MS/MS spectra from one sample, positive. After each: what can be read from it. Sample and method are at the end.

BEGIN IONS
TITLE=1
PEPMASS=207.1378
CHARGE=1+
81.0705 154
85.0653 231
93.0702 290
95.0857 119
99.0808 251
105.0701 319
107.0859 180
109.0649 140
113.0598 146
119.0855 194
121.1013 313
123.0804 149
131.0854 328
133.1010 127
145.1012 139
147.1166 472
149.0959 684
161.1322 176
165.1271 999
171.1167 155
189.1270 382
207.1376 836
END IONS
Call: Likely formula C13H18O2 ([M+H]+, ion C13H19O2+). Elutes at 123 s.
Annotated peaks: 207.1376: precursor | 189.1270: C13H17O+ loss of H2O | 171.1167: C13H15+ loss of 2 H2O | 165.1271: C11H17O+ loss of C2H2O | 161.1322: C12H17+ loss of CH2O2 | 149.0959: C10H13O+ loss of C3H6O | 147.1166: C11H15+ loss of C2H4O2 | 145.1012: C11H13+ loss of C2H6O2 | 133.1010: C10H13+ loss of C3H6O2 | 131.0854: C10H11+ loss of C3H8O2 | 123.0804: C8H11O+ loss of C5H8O | 121.1013: C9H13+ loss of C4H6O2 | 119.0855: C9H11+ loss of C4H8O2 | 113.0598: C6H9O2+ loss of C7H10 | 109.0649: C7H9O+ loss of C6H10O | 107.0859: C8H11+ | 105.0701: C8H9+ | 99.0808: C6H11O+ | 95.0857: C7H11+ | 93.0702: C7H9+ | 85.0653: C5H9O+ | 81.0705: C6H9+
Ranked candidates for C13H18O2 [M+H]+: 4-Oxo-b-ionone, CC(=O)C=CC1=C(C)C(=O)CCC1(C)C 0.07 | CC1=CCC2(O1)C(C)=CC(=O)CC2(C)C 0.06 | 3,5,5-trimethyl-4-[(E)-3-oxobut-1-enyl]cyclohex-3-en-1-one, CC(=O)C=CC1=C(C)CC(=O)CC1(C)C 0.05 | other 0.82

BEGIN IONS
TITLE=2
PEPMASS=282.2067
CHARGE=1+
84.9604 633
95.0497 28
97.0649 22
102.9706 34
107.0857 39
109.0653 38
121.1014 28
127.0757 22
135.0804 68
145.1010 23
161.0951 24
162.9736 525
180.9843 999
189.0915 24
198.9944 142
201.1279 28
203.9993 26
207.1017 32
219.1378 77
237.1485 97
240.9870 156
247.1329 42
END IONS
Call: No confident match or formula. Elutes at 155 s.

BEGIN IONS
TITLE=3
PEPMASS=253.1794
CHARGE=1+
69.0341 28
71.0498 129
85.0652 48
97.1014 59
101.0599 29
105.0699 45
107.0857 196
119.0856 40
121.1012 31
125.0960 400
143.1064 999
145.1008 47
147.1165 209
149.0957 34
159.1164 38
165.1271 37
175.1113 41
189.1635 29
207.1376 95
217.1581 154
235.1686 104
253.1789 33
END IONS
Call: Likely formula C15H24O3 ([M+H]+, ion C15H25O3+). Elutes at 156 s.
Annotated peaks: 253.1789: precursor | 235.1686: C15H23O2+ loss of H2O | 217.1581: C15H21O+ loss of 2 H2O | 207.1376: C13H19O2+ loss of C2H6O | 175.1113: C12H15O+ loss of C3H10O2 | 147.1165: C11H15+ | 143.1064: C8H15O2+ | 125.0960: C8H13O+ | 119.0856: C9H11+ | 107.0857: C8H11+ | 105.0699: C8H9+ | 97.1014: C7H13+ | 85.0652: C5H9O+ | 71.0498: C4H7O+

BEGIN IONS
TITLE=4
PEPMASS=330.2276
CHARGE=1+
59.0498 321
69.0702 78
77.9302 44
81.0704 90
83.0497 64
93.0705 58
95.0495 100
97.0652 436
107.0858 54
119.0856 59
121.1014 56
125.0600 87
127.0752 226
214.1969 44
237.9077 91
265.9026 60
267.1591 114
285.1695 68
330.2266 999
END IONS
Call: Composition C17H32NO5+; not identified further. Elutes at 136 s.
Annotated peaks: 330.2266: precursor | 285.1695: C15H25O5+ loss of C2H7N | 267.1591: C15H23O4+ loss of C2H9NO | 127.0752: C7H11O2+ | 125.0600: C7H9O2+ | 121.1014: C9H13+ | 119.0856: C9H11+ | 107.0858: C8H11+ | 97.0652: C6H9O+ | 95.0495: C6H7O+ | 93.0705: C7H9+ | 83.0497: C5H7O+ | 81.0704: C6H9+ | 69.0702: C5H9+ | 59.0498: C3H7O+

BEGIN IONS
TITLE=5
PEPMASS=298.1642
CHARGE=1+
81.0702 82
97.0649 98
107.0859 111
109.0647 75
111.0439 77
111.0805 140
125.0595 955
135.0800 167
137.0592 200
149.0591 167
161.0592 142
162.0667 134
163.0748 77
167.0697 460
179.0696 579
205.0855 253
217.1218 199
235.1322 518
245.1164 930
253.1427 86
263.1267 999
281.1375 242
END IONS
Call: Composition C15H24NO5+; not identified further. Elutes at 126 s.
Annotated peaks: 281.1375: C15H21O5+ loss of NH3 | 263.1267: C15H19O4+ loss of H2O + NH3 | 253.1427: C14H21O4+ loss of CH3NO | 245.1164: C15H17O3+ loss of 2 H2O + NH3 | 235.1322: C14H19O3+ loss of CH5NO2 | 217.1218: C14H17O2+ loss of CH7NO3 | 205.0855: C12H13O3+ loss of C3H11NO2 | 179.0696: C10H11O3+ | 167.0697: C9H11O3+ | 163.0748: C10H11O2+ | 162.0667: C10H10O2+• | 161.0592: C10H9O2+ | 149.0591: C9H9O2+ | 137.0592: C8H9O2+ | 135.0800: C9H11O+ | 125.0595: C7H9O2+ | 111.0805: C7H11O+ | 111.0439: C6H7O2+ | 109.0647: C7H9O+ | 107.0859: C8H11+ | 97.0649: C6H9O+ | 81.0702: C6H9+

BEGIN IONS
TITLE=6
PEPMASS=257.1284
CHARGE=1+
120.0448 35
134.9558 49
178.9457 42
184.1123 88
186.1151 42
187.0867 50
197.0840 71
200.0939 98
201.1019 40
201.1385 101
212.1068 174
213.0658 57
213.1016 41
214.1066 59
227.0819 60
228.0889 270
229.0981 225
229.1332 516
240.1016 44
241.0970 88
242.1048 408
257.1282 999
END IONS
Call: Composition C15H17N2O2+; not identified further. Elutes at 136 s.
Annotated peaks: 257.1282: precursor | 242.1048: C14H14N2O2+• | 241.0970: C14H13N2O2+ loss of CH4 | 240.1016: C15H14NO2+ loss of NH3 | 229.1332: C14H17N2O+ loss of CO | 229.0981: C13H13N2O2+ loss of C2H4 | 228.0889: C13H12N2O2+• | 227.0819: C13H11N2O2+ loss of C2H6 | 213.1016: C13H13N2O+ loss of C2H4O | 213.0658: C12H9N2O2+ loss of C3H8 | 212.1068: C14H14NO+ loss of CH3NO | 201.1385: C13H17N2+ loss of C2O2 | 201.1019: C12H13N2O+ loss of C3H4O | 200.0939: C12H12N2O+• | 197.0840: C13H11NO+• | 187.0867: C11H11N2O+ loss of C4H6O | 184.1123: C13H14N+ loss of C2H3NO2 | 120.0448: C7H6NO+

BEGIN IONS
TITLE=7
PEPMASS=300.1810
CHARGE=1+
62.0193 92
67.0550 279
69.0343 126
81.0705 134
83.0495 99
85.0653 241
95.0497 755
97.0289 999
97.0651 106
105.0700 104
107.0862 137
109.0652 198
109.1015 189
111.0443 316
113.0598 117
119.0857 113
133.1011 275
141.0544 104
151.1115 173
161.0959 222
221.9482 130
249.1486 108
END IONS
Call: Composition C15H26NO5+; not identified further. Elutes at 132 s.
Annotated peaks: 161.0959: C11H13O+ | 151.1115: C10H15O+ | 141.0544: C7H9O3+ | 133.1011: C10H13+ | 119.0857: C9H11+ | 113.0598: C6H9O2+ | 111.0443: C6H7O2+ | 109.1015: C8H13+ | 109.0652: C7H9O+ | 107.0862: C8H11+ | 105.0700: C8H9+ | 97.0651: C6H9O+ | 97.0289: C5H5O2+ | 95.0497: C6H7O+ | 85.0653: C5H9O+ | 83.0495: C5H7O+ | 81.0705: C6H9+ | 69.0343: C4H5O+ | 67.0550: C5H7+

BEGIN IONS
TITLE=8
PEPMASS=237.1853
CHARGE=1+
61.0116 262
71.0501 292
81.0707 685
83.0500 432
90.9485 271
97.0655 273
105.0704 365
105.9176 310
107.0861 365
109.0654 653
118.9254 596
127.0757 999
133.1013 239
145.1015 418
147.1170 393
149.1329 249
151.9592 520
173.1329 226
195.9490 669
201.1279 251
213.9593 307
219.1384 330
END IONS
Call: Composition C15H25O2+; not identified further. Elutes at 153 s.
Annotated peaks: 173.1329: C13H17+ loss of C2H8O2 | 149.1329: C11H17+ loss of C4H8O2 | 147.1170: C11H15+ loss of C4H10O2 | 133.1013: C10H13+ | 127.0757: C7H11O2+ | 109.0654: C7H9O+ | 107.0861: C8H11+ | 105.0704: C8H9+ | 97.0655: C6H9O+ | 83.0500: C5H7O+ | 81.0707: C6H9+ | 71.0501: C4H7O+
Ranked candidates for C15H24O2 [M+H]+: Capsidiol, C=C(C)C1CC=C2C(O)CC(O)C(C)C2(C)C1 0.17 | other 0.83

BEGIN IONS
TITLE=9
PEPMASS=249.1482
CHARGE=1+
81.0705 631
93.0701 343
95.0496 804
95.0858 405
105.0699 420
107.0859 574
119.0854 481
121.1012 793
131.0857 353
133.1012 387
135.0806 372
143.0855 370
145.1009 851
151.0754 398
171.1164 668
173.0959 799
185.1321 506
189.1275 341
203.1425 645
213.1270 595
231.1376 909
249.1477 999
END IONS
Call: Composition C15H21O3+; not identified further. Elutes at 143 s.
Annotated peaks: 249.1477: precursor | 231.1376: C15H19O2+ loss of H2O | 213.1270: C15H17O+ loss of 2 H2O | 203.1425: C14H19O+ loss of CH2O2 | 189.1275: C13H17O+ loss of C2H4O2 | 185.1321: C14H17+ loss of CH2O2 + H2O | 173.0959: C12H13O+ loss of C3H8O2 | 171.1164: C13H15+ loss of C2H6O3 | 151.0754: C9H11O2+ loss of C6H10O | 145.1009: C11H13+ | 143.0855: C11H11+ | 135.0806: C9H11O+ | 133.1012: C10H13+ | 131.0857: C10H11+ | 121.1012: C9H13+ | 119.0854: C9H11+ | 107.0859: C8H11+ | 105.0699: C8H9+ | 95.0858: C7H11+ | 95.0496: C6H7O+ | 93.0701: C7H9+ | 81.0705: C6H9+

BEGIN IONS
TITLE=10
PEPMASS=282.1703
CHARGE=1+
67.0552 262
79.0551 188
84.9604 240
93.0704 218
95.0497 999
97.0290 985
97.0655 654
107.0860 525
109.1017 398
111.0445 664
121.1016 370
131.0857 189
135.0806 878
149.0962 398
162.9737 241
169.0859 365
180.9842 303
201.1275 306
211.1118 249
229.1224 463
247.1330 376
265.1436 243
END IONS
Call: Likely formula C15H20O4 ([M+NH4]+, ion C15H24NO4+). Elutes at 131 s.
Annotated peaks: 265.1436: C15H21O4+ loss of NH3 | 247.1330: C15H19O3+ loss of H2O + NH3 | 229.1224: C15H17O2+ loss of 2 H2O + NH3 | 211.1118: C15H15O+ loss of H9NO3 | 201.1275: C14H17O+ loss of CH7NO3 | 169.0859: C9H13O3+ | 149.0962: C10H13O+ | 135.0806: C9H11O+ | 131.0857: C10H11+ | 121.1016: C9H13+ | 111.0445: C6H7O2+ | 109.1017: C8H13+ | 107.0860: C8H11+ | 97.0655: C6H9O+ | 97.0290: C5H5O2+ | 95.0497: C6H7O+ | 93.0704: C7H9+ | 79.0551: C6H7+ | 67.0552: C5H7+

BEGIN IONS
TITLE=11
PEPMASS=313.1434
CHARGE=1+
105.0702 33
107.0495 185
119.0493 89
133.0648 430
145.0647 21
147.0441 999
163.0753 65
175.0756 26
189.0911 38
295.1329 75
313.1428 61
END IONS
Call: Likely formula C19H20O4 ([M+H]+, ion C19H21O4+). Class: Diarylheptanoids. Elutes at 135 s.
Annotated peaks: 313.1428: precursor | 295.1329: C19H19O3+ loss of H2O | 163.0753: C10H11O2+ | 147.0441: C9H7O2+ | 133.0648: C9H9O+ | 119.0493: C8H7O+ | 107.0495: C7H7O+
Ranked candidates for C19H20O4 [M+H]+: 5-hydroxy-1,7-bis(4-hydroxyphenyl)hept-1-en-3-one, O=C(C=Cc1ccc(O)cc1)CC(O)CCc1ccc(O)cc1 0.43 | other 0.57

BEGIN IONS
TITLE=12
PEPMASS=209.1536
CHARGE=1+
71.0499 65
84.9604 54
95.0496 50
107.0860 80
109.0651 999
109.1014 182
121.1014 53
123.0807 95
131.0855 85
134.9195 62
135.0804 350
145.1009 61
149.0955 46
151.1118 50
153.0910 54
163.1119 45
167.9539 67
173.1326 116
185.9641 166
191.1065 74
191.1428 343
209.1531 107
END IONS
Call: Composition C13H21O2+; not identified further. Elutes at 133 s.
Annotated peaks: 209.1531: precursor | 191.1428: C13H19O+ loss of H2O | 173.1326: C13H17+ loss of 2 H2O | 163.1119: C11H15O+ loss of C2H6O | 153.0910: C9H13O2+ loss of C4H8 | 151.1118: C10H15O+ loss of C3H6O | 149.0955: C10H13O+ loss of C3H8O | 145.1009: C11H13+ loss of C2H8O2 | 135.0804: C9H11O+ loss of C4H10O | 131.0855: C10H11+ loss of C3H10O2 | 123.0807: C8H11O+ loss of C5H10O | 121.1014: C9H13+ loss of C4H8O2 | 109.1014: C8H13+ | 109.0651: C7H9O+ | 107.0860: C8H11+ | 95.0496: C6H7O+ | 71.0499: C4H7O+

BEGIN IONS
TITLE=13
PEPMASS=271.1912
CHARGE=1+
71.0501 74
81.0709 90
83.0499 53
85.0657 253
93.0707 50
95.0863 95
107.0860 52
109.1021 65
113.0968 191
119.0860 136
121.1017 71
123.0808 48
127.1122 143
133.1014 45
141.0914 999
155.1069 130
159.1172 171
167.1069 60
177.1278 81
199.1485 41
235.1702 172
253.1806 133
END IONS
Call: Composition C15H27O4+; not identified further. Elutes at 148 s.
Annotated peaks: 253.1806: C15H25O3+ loss of H2O | 235.1702: C15H23O2+ loss of 2 H2O | 199.1485: C15H19+ loss of H8O4 | 177.1278: C12H17O+ loss of C3H10O3 | 167.1069: C10H15O2+ | 159.1172: C12H15+ | 155.1069: C9H15O2+ | 141.0914: C8H13O2+ | 133.1014: C10H13+ | 127.1122: C8H15O+ | 123.0808: C8H11O+ | 121.1017: C9H13+ | 119.0860: C9H11+ | 113.0968: C7H13O+ | 109.1021: C8H13+ | 107.0860: C8H11+ | 95.0863: C7H11+ | 93.0707: C7H9+ | 85.0657: C5H9O+ | 83.0499: C5H7O+ | 81.0709: C6H9+ | 71.0501: C4H7O+

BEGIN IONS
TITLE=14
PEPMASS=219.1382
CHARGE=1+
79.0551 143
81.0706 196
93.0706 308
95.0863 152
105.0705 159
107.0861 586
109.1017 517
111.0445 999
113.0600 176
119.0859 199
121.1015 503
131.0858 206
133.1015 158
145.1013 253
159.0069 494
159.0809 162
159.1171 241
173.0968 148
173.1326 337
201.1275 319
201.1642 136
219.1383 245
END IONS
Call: Composition C14H19O2+; not identified further. Elutes at 130 s.
Annotated peaks: 219.1383: precursor | 201.1275: C14H17O+ loss of H2O | 173.1326: C13H17+ loss of CH2O2 | 173.0968: C12H13O+ loss of C2H6O | 159.1171: C12H15+ loss of C2H4O2 | 159.0809: C11H11O+ loss of C3H8O | 145.1013: C11H13+ loss of C3H6O2 | 133.1015: C10H13+ loss of C4H6O2 | 131.0858: C10H11+ loss of C4H8O2 | 121.1015: C9H13+ loss of C5H6O2 | 119.0859: C9H11+ | 113.0600: C6H9O2+ | 111.0445: C6H7O2+ | 109.1017: C8H13+ | 107.0861: C8H11+ | 105.0705: C8H9+ | 95.0863: C7H11+ | 93.0706: C7H9+ | 81.0706: C6H9+ | 79.0551: C6H7+

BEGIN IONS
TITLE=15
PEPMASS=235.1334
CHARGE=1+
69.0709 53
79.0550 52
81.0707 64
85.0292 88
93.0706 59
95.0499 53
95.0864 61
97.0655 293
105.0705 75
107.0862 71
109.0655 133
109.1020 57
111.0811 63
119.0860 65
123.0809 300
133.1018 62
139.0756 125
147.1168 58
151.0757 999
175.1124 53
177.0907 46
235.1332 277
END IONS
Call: Composition C14H19O3+; not identified further. Elutes at 152 s.
Annotated peaks: 235.1332: precursor | 177.0907: C11H13O2+ loss of C3H6O | 175.1124: C12H15O+ loss of C2H4O2 | 151.0757: C9H11O2+ loss of C5H8O | 147.1168: C11H15+ loss of C3H4O3 | 139.0756: C8H11O2+ loss of C6H8O | 133.1018: C10H13+ | 123.0809: C8H11O+ | 119.0860: C9H11+ | 111.0811: C7H11O+ | 109.1020: C8H13+ | 109.0655: C7H9O+ | 107.0862: C8H11+ | 105.0705: C8H9+ | 97.0655: C6H9O+ | 95.0864: C7H11+ | 95.0499: C6H7O+ | 93.0706: C7H9+ | 85.0292: C4H5O2+ | 81.0707: C6H9+ | 79.0550: C6H7+ | 69.0709: C5H9+

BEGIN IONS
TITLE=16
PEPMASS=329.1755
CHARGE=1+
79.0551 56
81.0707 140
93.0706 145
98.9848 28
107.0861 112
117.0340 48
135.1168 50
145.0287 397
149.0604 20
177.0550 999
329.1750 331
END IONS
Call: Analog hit: (4,7,7-trimethyl-3-bicyclo[2.2.1]heptanyl) (E)-3-(4-hydroxy-3-methoxyphenyl)prop-2-enoate | COc1cc(C=CC(=O)OC2CC3CCC2(C)C3(C)C)ccc1O | [M+H]+ | delta -2.0157 | -H2. Ion C20H25O4+, neutral C20H24O4. The formula is firmer than the structure. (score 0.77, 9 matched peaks). Elutes at 151 s.
Annotated peaks: 329.1750: precursor | 177.0550: C10H9O3+ | 149.0604: C9H9O2+ | 145.0287: C9H5O2+ | 135.1168: C10H15+ | 117.0340: C8H5O+ | 107.0861: C8H11+ | 93.0706: C7H9+ | 81.0707: C6H9+ | 79.0551: C6H7+

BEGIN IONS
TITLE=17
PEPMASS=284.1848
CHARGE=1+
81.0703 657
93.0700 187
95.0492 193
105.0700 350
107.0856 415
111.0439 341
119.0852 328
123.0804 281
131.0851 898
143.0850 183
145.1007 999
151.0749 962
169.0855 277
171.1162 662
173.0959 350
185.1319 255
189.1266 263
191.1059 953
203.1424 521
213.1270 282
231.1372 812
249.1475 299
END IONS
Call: Likely formula C15H22O4 ([M+NH4]+, ion C15H26NO4+). Elutes at 142 s.
Annotated peaks: 249.1475: C15H21O3+ loss of H2O + NH3 | 231.1372: C15H19O2+ loss of 2 H2O + NH3 | 213.1270: C15H17O+ loss of H9NO3 | 203.1424: C14H19O+ loss of CH7NO3 | 191.1059: C12H15O2+ loss of C3H11NO2 | 189.1266: C13H17O+ loss of C2H9NO3 | 185.1319: C14H17+ loss of CH9NO4 | 173.0959: C12H13O+ | 171.1162: C13H15+ | 169.0855: C9H13O3+ | 151.0749: C9H11O2+ | 145.1007: C11H13+ | 143.0850: C11H11+ | 131.0851: C10H11+ | 123.0804: C8H11O+ | 119.0852: C9H11+ | 111.0439: C6H7O2+ | 107.0856: C8H11+ | 105.0700: C8H9+ | 95.0492: C6H7O+ | 93.0700: C7H9+ | 81.0703: C6H9+

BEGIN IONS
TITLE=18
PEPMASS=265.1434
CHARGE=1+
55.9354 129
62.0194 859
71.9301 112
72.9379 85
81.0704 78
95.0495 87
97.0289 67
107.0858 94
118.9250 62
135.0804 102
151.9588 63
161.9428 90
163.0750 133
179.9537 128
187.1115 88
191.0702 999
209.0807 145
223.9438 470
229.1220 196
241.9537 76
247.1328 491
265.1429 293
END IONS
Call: Likely formula C15H20O4 ([M+H]+, ion C15H21O4+). Elutes at 141 s.
Annotated peaks: 265.1429: precursor | 247.1328: C15H19O3+ loss of H2O | 229.1220: C15H17O2+ loss of 2 H2O | 209.0807: C11H13O4+ loss of C4H8 | 191.0702: C11H11O3+ loss of C4H10O | 187.1115: C13H15O+ loss of C2H6O3 | 163.0750: C10H11O2+ | 135.0804: C9H11O+ | 107.0858: C8H11+ | 97.0289: C5H5O2+ | 95.0495: C6H7O+ | 81.0704: C6H9+

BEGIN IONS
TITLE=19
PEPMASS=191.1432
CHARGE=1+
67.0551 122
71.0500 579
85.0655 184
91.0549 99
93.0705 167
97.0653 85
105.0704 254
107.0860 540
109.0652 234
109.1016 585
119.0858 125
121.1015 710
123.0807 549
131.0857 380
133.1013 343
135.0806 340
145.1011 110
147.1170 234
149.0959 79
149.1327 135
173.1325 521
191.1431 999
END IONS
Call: Composition C13H19O+; not identified further. Elutes at 132 s.
Annotated peaks: 191.1431: precursor | 173.1325: C13H17+ loss of H2O | 149.1327: C11H17+ loss of C2H2O | 149.0959: C10H13O+ loss of C3H6 | 147.1170: C11H15+ loss of C2H4O | 145.1011: C11H13+ loss of C2H6O | 135.0806: C9H11O+ loss of C4H8 | 133.1013: C10H13+ loss of C3H6O | 131.0857: C10H11+ loss of C3H8O | 123.0807: C8H11O+ loss of C5H8 | 121.1015: C9H13+ loss of C4H6O | 119.0858: C9H11+ loss of C4H8O | 109.1016: C8H13+ loss of C5H6O | 109.0652: C7H9O+ loss of C6H10 | 107.0860: C8H11+ loss of C5H8O | 105.0704: C8H9+ loss of C5H10O | 97.0653: C6H9O+ loss of C7H10 | 93.0705: C7H9+ loss of C6H10O | 91.0549: C7H7+ | 85.0655: C5H9O+ | 71.0500: C4H7O+ | 67.0551: C5H7+

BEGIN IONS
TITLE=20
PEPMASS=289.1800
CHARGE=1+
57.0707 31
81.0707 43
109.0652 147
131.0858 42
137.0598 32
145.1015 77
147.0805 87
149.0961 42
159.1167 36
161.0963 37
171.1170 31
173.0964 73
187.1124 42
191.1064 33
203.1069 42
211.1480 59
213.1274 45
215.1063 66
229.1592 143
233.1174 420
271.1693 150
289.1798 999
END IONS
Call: Composition C18H25O3+; not identified further. Elutes at 131 s.
Annotated peaks: 289.1798: precursor | 271.1693: C18H23O2+ loss of H2O | 233.1174: C14H17O3+ loss of C4H8 | 229.1592: C16H21O+ loss of C2H4O2 | 215.1063: C14H15O2+ loss of C4H10O | 213.1274: C15H17O+ loss of C3H8O2 | 211.1480: C16H19+ loss of C2H6O3 | 203.1069: C13H15O2+ loss of C5H10O | 191.1064: C12H15O2+ loss of C6H10O | 187.1124: C13H15O+ | 173.0964: C12H13O+ | 171.1170: C13H15+ | 161.0963: C11H13O+ | 159.1167: C12H15+ | 149.0961: C10H13O+ | 147.0805: C10H11O+ | 145.1015: C11H13+ | 137.0598: C8H9O2+ | 131.0858: C10H11+ | 109.0652: C7H9O+ | 81.0707: C6H9+ | 57.0707: C4H9+

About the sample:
Organism: Globba schomburgkii
Acquired on: Q Exactive
Study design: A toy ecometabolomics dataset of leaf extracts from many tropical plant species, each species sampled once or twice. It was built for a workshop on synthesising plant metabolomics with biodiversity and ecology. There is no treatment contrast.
Extract: ethyl acetate (100%)
Material: leaves
Method: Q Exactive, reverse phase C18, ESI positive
Project: sdiv ecometabolomics toydataset
Accession: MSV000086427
